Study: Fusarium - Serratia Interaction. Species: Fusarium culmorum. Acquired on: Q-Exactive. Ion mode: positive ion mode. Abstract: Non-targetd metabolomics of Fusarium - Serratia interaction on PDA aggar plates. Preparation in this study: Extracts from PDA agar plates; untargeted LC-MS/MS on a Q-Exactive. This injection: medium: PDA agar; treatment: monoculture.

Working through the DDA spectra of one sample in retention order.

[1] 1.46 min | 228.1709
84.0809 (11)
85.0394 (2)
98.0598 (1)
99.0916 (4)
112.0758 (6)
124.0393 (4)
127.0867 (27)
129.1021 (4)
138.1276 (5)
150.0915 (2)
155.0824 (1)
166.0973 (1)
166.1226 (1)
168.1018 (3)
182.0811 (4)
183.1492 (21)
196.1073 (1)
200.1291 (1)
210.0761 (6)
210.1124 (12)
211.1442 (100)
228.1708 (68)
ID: Likely formula C11H21N3O2 ([M+H]+, ion C11H22N3O2+).
Assigned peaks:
m/z 228.1708 C11H22N3O2+ precursor
m/z 211.1442 C11H19N2O2+
m/z 183.1492 C10H19N2O+
m/z 138.1276 C9H16N+
m/z 127.0867 C6H11N2O+
m/z 124.0393 C6H6NO2+
m/z 112.0758 C6H10NO+
m/z 99.0916 C5H11N2+
m/z 84.0809 C5H10N+
Ranked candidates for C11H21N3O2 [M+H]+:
0.18 3-(4-aminobutyl)-6-propan-2-ylpiperazine-2,5-dione, CC(C)C1NC(=O)C(CCCCN)NC1=O (in silico)
0.82 none of these

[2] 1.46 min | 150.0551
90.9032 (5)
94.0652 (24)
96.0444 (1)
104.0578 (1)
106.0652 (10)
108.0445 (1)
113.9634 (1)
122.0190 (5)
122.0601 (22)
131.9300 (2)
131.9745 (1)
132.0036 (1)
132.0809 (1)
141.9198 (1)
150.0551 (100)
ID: The ion is C8H8NO2+. Class: Pyridines and derivatives.
Assigned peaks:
m/z 150.0551 C8H8NO2+ precursor
m/z 122.0601 C7H8NO+
m/z 106.0652 C7H8N+
m/z 94.0652 C6H8N+
Ranked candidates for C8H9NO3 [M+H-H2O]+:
0.30 Pyridoxal, Cc1ncc(CO)c(C=O)c1O
0.70 none of these

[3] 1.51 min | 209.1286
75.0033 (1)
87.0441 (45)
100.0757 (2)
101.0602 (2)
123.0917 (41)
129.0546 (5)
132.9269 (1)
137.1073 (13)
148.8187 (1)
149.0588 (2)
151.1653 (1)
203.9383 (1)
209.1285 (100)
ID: The ion is C11H17N2O2+.
Assigned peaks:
m/z 209.1285 C11H17N2O2+ precursor
m/z 137.1073 C8H13N2+
m/z 123.0917 C7H11N2+
m/z 100.0757 C5H10NO+
m/z 87.0441 C4H7O2+
Ranked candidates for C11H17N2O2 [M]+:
0.13 CC(=O)OCC[n+]1ccc(N(C)C)cc1 (in silico)
0.03 CN(C)c1cc[n+](CCCC(=O)O)cc1 (in silico)
0.84 none of these

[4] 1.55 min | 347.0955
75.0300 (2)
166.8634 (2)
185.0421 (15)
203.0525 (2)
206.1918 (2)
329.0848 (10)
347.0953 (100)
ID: The ion is C12H20NaO10+.
Assigned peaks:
m/z 347.0953 C12H20NaO10+ precursor
m/z 329.0848 C12H18NaO9+
m/z 203.0525 C6H12NaO6+
m/z 185.0421 C6H10NaO5+

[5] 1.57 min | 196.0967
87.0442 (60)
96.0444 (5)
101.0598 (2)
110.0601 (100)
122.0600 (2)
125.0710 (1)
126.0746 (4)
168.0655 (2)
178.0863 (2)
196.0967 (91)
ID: The ion is C10H14NO3+.
Assigned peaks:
m/z 196.0967 C10H14NO3+ precursor
m/z 110.0601 C6H8NO+
m/z 96.0444 C5H6NO+
m/z 87.0442 C4H7O2+

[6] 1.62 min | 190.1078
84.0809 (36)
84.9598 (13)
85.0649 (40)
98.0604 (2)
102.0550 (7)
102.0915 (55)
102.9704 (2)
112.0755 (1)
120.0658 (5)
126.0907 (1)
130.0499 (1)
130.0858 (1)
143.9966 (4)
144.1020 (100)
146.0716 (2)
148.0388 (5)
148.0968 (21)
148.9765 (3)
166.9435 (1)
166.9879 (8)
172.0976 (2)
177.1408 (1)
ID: The ion is C8H16NO4+.
Assigned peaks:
m/z 148.0968 C6H14NO3+
m/z 144.1020 C7H14NO2+
m/z 120.0658 C4H10NO3+
m/z 102.0915 C5H12NO+
m/z 102.0550 C4H8NO2+
m/z 85.0649 C5H9O+
m/z 84.0809 C5H10N+

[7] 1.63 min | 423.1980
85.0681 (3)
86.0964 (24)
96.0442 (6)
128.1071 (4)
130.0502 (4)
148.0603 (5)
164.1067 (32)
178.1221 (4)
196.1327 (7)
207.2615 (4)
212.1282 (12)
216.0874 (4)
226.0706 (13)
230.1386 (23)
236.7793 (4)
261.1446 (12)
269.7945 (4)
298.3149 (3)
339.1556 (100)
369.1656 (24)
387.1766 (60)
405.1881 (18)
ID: Likely formula C17H30N2O10 ([M+H]+, ion C17H31N2O10+). Class: Carboxylic acids and derivatives.
Assigned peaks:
m/z 405.1881 C17H29N2O9+
m/z 387.1766 C17H27N2O8+
m/z 369.1656 C17H25N2O7+
m/z 339.1556 C16H23N2O6+
m/z 261.1446 C11H21N2O5+
m/z 230.1386 C11H20NO4+
m/z 226.0706 C10H12NO5+
m/z 216.0874 C9H14NO5+
m/z 212.1282 C11H18NO3+
m/z 196.1327 C11H18NO2+
m/z 164.1067 C10H14NO+
m/z 148.0603 C5H10NO4+
m/z 96.0442 C5H6NO+
m/z 86.0964 C5H12N+
Ranked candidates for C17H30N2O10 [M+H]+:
0.14 CC(C)CC(NCC(=O)C(O)C(O)C(O)CO)C(=O)NC(CCC(=O)O)C(=O)O (in silico)
0.05 N-Fructosyl isoleucylglutamate, CCC(C)C(NCC1(O)OCC(O)C(O)C1O)C(=O)NC(CCC(=O)O)C(=O)O
0.03 CCC(C)C(NCC(=O)C(O)C(O)C(O)CO)C(=O)NC(CCC(=O)O)C(=O)O (in silico)
0.78 none of these

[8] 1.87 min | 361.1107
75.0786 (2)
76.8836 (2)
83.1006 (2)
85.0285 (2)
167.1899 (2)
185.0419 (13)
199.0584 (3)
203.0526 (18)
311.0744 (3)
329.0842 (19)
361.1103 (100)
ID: Likely formula C13H22O10 ([M+Na]+, ion C13H22NaO10+).
Assigned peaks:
m/z 361.1103 C13H22NaO10+ precursor
m/z 329.0842 C12H18NaO9+
m/z 203.0526 C6H12NaO6+
m/z 199.0584 C7H12NaO5+
m/z 185.0419 C6H10NaO5+
m/z 85.0285 C4H5O2+

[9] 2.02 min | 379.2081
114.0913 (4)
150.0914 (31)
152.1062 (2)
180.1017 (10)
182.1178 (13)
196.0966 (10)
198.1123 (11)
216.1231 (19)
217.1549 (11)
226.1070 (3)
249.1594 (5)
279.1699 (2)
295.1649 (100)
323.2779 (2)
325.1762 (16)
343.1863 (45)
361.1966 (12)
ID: Likely formula C16H30N2O8 ([M+H]+, ion C16H31N2O8+). Class: Carboxylic acids and derivatives.
Assigned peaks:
m/z 361.1966 C16H29N2O7+
m/z 343.1863 C16H27N2O6+
m/z 325.1762 C16H25N2O5+
m/z 295.1649 C15H23N2O4+
m/z 249.1594 C14H21N2O2+
m/z 217.1549 C10H21N2O3+
m/z 216.1231 C10H18NO4+
m/z 198.1123 C10H16NO3+
m/z 196.0966 C10H14NO3+
m/z 182.1178 C10H16NO2+
m/z 180.1017 C10H14NO2+
m/z 150.0914 C9H12NO+
m/z 114.0913 C6H12NO+
Ranked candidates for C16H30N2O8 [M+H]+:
0.15 CC(C)C(NC(=O)C(NCC(=O)C(O)C(O)C(O)CO)C(C)C)C(=O)O (in silico)
0.04 CC(C)C(NC(=O)C(NCC1(O)OCC(O)C(O)C1O)C(C)C)C(=O)O (in silico)
0.81 none of these

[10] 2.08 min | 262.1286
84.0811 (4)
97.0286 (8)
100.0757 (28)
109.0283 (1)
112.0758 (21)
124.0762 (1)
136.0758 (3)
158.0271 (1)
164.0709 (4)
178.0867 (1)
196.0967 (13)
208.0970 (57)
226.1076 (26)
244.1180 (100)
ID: Likely formula C11H19NO6 ([M+H]+, ion C11H20NO6+). Class: Organooxygen compounds.
Assigned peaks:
m/z 244.1180 C11H18NO5+
m/z 226.1076 C11H16NO4+
m/z 208.0970 C11H14NO3+
m/z 196.0967 C10H14NO3+
m/z 112.0758 C6H10NO+
m/z 100.0757 C5H10NO+
m/z 97.0286 C5H5O2+
m/z 84.0811 C5H10N+
Ranked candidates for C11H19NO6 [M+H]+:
0.12 O=C1CCCCN1CC1(O)OC(CO)C(O)C1O (in silico)
0.07 CC1CCC(=O)N1CC1(O)OCC(O)C(O)C1O
0.05 O=C1CCCCN1CC1(O)OCC(O)C(O)C1O (in silico)
0.05 O=C1CCCCN1C1OC(CO)C(O)C(O)C1O
0.71 none of these

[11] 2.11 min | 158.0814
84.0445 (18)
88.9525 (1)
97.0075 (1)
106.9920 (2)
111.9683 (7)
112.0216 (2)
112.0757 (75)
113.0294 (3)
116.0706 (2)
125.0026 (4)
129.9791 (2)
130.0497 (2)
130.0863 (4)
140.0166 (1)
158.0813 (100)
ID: The ion is C7H12NO3+. Class: Carboxylic acids and derivatives.
Assigned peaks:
m/z 158.0813 C7H12NO3+ precursor
m/z 130.0863 C6H12NO2+
m/z 112.0757 C6H10NO+
m/z 84.0445 C4H6NO+
Ranked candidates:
0.10 2-(ethylamino)pentanedioic acid, CCNC(CCC(=O)O)C(=O)O as [M+H-H2O]+
0.06 1-ethyl-5-oxopyrrolidine-2-carboxylic acid, CCN1C(=O)CCC1C(=O)O as [M+H]+
0.84 none of these

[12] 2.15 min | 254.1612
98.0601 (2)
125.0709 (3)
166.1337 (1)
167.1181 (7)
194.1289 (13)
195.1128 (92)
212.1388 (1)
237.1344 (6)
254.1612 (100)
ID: The ion is C11H20N5O2+. Class: Carboxylic acids and derivatives.
Assigned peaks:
m/z 254.1612 C11H20N5O2+ precursor
m/z 237.1344 C11H17N4O2+
m/z 195.1128 C10H15N2O2+
m/z 194.1289 C10H16N3O+
m/z 167.1181 C9H15N2O+

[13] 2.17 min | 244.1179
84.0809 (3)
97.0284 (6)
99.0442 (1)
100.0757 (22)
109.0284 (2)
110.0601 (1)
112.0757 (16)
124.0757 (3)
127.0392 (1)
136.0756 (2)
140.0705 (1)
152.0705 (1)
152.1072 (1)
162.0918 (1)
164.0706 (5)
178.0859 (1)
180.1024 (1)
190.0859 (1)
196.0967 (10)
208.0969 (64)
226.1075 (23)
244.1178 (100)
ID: The ion is C11H18NO5+. Class: Organooxygen compounds.
Assigned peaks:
m/z 244.1178 C11H18NO5+ precursor
m/z 226.1075 C11H16NO4+
m/z 208.0969 C11H14NO3+
m/z 196.0967 C10H14NO3+
m/z 164.0706 C9H10NO2+
m/z 124.0757 C7H10NO+
m/z 112.0757 C6H10NO+
m/z 100.0757 C5H10NO+
m/z 97.0284 C5H5O2+
m/z 84.0809 C5H10N+

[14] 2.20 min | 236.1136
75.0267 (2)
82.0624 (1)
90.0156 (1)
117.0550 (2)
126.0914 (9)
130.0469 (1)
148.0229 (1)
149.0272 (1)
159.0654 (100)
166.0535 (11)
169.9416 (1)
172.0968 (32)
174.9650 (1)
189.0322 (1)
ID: The ion is C9H18NO6+.
Assigned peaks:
m/z 172.0968 C8H14NO3+
m/z 159.0654 C7H11O4+

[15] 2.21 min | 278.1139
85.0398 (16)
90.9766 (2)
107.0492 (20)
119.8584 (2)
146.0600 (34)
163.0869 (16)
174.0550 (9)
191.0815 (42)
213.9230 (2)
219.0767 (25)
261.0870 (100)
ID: Likely formula C13H15N3O4 ([M+H]+, ion C13H16N3O4+). Class: Carboxylic acids and derivatives.
Assigned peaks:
m/z 261.0870 C13H13N2O4+
m/z 219.0767 C11H11N2O3+
m/z 191.0815 C10H11N2O2+
m/z 174.0550 C10H8NO2+
m/z 163.0869 C9H11N2O+
m/z 146.0600 C9H8NO+
m/z 107.0492 C7H7O+
m/z 85.0398 C3H5N2O+
Ranked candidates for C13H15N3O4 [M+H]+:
0.18 NC(=O)CC1NC(=O)C(Cc2ccc(O)cc2)NC1=O (in silico)
0.82 none of these

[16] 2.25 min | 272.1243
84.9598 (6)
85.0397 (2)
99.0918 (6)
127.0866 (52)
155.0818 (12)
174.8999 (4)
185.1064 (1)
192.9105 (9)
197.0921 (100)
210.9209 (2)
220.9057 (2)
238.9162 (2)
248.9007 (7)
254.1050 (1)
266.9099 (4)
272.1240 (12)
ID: Likely formula C11H17N3O5 ([M+H]+, ion C11H18N3O5+). Class: Carboxylic acids and derivatives.
Assigned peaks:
m/z 272.1240 C11H18N3O5+ precursor
m/z 197.0921 C9H13N2O3+
m/z 155.0818 C7H11N2O2+
m/z 127.0866 C6H11N2O+
m/z 99.0918 C5H11N2+

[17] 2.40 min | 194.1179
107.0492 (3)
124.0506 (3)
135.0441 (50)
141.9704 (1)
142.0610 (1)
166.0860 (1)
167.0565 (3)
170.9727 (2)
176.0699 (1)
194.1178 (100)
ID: The ion is C11H16NO2+.
Assigned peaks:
m/z 194.1178 C11H16NO2+ precursor
m/z 135.0441 C8H7O2+
m/z 107.0492 C7H7O+

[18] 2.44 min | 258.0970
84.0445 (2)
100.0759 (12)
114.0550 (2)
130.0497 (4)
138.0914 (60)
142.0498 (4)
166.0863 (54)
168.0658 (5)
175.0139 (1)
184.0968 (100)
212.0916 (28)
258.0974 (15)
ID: Likely formula C11H15NO6 ([M+H]+, ion C11H16NO6+). Class: Carboxylic acids and derivatives.
Assigned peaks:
m/z 258.0974 C11H16NO6+ precursor
m/z 212.0916 C10H14NO4+
m/z 184.0968 C9H14NO3+
m/z 168.0658 C8H10NO3+
m/z 166.0863 C9H12NO2+
m/z 142.0498 C6H8NO3+
m/z 138.0914 C8H12NO+
m/z 100.0759 C5H10NO+
Ranked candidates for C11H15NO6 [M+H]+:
0.12 2-(3,4-dimethyl-2,5-dioxopyrrolidin-1-yl)pentanedioic acid, CC1C(=O)N(C(CCC(=O)O)C(=O)O)C(=O)C1C
0.10 2-(4-methyl-2,6-dioxopiperidin-1-yl)pentanedioic acid, CC1CC(=O)N(C(CCC(=O)O)C(=O)O)C(=O)C1
0.06 O=C(O)C(=O)CCCCN1C(=O)CCC1C(=O)O (in silico)
0.72 none of these

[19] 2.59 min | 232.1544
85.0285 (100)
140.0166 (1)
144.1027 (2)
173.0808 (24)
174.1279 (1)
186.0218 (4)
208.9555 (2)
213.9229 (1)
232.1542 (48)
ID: Level 3: CAR 4:0 | C11H21NO4 | [M+H]+. Branching and the place of the chain on the backbone are not determined.
Assigned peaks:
m/z 232.1542 C11H22NO4+ precursor
m/z 173.0808 C8H13O4+
m/z 85.0285 C4H5O2+

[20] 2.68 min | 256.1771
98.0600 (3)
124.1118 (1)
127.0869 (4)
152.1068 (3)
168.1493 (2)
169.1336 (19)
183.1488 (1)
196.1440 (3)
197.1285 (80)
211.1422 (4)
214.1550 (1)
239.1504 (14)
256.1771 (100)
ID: The ion is C11H22N5O2+. Class: Carboxylic acids and derivatives.
Assigned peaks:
m/z 256.1771 C11H22N5O2+ precursor
m/z 239.1504 C11H19N4O2+
m/z 197.1285 C10H17N2O2+
m/z 169.1336 C9H17N2O+
m/z 127.0869 C6H11N2O+

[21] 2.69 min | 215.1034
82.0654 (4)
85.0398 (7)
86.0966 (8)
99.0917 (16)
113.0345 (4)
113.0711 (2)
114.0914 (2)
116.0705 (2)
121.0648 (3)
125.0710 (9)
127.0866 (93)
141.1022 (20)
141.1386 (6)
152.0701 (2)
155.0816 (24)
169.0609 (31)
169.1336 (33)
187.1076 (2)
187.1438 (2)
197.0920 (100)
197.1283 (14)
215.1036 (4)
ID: Likely formula C9H14N2O4 ([M+H]+, ion C9H15N2O4+).
Assigned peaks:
m/z 215.1036 C9H15N2O4+ precursor
m/z 197.0920 C9H13N2O3+
m/z 169.0609 C7H9N2O3+
m/z 155.0816 C7H11N2O2+
m/z 141.1022 C7H13N2O+
m/z 127.0866 C6H11N2O+
m/z 125.0710 C6H9N2O+
m/z 99.0917 C5H11N2+
m/z 86.0966 C5H12N+
m/z 85.0398 C3H5N2O+
m/z 82.0654 C5H8N+
Ranked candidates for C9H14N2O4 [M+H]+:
0.16 Cairomycin A, CC(C)C1NC(=O)C(CC(=O)O)NC1=O
0.84 none of these

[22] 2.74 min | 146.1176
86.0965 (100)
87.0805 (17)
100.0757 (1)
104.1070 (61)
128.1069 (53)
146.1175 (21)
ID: The ion is C7H16NO2+.
Assigned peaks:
m/z 146.1175 C7H16NO2+ precursor
m/z 128.1069 C7H14NO+
m/z 104.1070 C5H14NO+
m/z 87.0805 C5H11O+
m/z 86.0965 C5H12N+

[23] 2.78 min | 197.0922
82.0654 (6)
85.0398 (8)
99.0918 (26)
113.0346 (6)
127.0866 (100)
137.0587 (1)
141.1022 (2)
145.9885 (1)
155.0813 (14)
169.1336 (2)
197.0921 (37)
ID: The ion is C9H13N2O3+.
Assigned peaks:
m/z 197.0921 C9H13N2O3+ precursor
m/z 155.0813 C7H11N2O2+
m/z 127.0866 C6H11N2O+
m/z 113.0346 C4H5N2O2+
m/z 99.0918 C5H11N2+
m/z 85.0398 C3H5N2O+
m/z 82.0654 C5H8N+

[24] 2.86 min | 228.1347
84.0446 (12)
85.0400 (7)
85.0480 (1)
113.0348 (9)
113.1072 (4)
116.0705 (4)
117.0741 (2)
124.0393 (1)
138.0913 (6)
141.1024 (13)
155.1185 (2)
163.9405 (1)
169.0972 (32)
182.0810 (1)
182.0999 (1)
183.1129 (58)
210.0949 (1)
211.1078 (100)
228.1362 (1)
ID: The ion is C10H18N3O3+. Class: Carboxylic acids and derivatives.
Assigned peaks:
m/z 228.1362 C10H18N3O3+ precursor
m/z 211.1078 C10H15N2O3+
m/z 183.1129 C9H15N2O2+
m/z 169.0972 C8H13N2O2+
m/z 141.1024 C7H13N2O+
m/z 138.0913 C8H12NO+
m/z 113.0348 C4H5N2O2+
m/z 85.0400 C3H5N2O+
m/z 84.0446 C4H6NO+
Ranked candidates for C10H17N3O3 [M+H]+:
0.17 CC(C)CC1NC(=O)C(CC(N)=O)NC1=O
0.15 Cordycedipeptide A, CCC(C)C1NC(=O)C(CC(N)=O)NC1=O
0.68 none of these

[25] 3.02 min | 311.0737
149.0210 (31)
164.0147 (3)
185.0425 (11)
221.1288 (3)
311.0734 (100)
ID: Likely formula C12H16O8 ([M+Na]+, ion C12H16NaO8+).
Assigned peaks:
m/z 311.0734 C12H16NaO8+ precursor
m/z 185.0425 C6H10NaO5+
m/z 149.0210 C6H6NaO3+
Ranked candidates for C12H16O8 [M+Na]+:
0.38 Cc1occc(=O)c1OC1OC(CO)C(O)C(O)C1O
0.12 4-(beta-d-glucopyranosyloxy)-6-methyl-2h-pyran-2-one, Cc1cc(OC2OC(CO)C(O)C(O)C2O)cc(=O)o1
0.11 Glucosylisomaltol, CC(=O)c1occc1OC1OC(CO)C(O)C(O)C1O
0.39 none of these
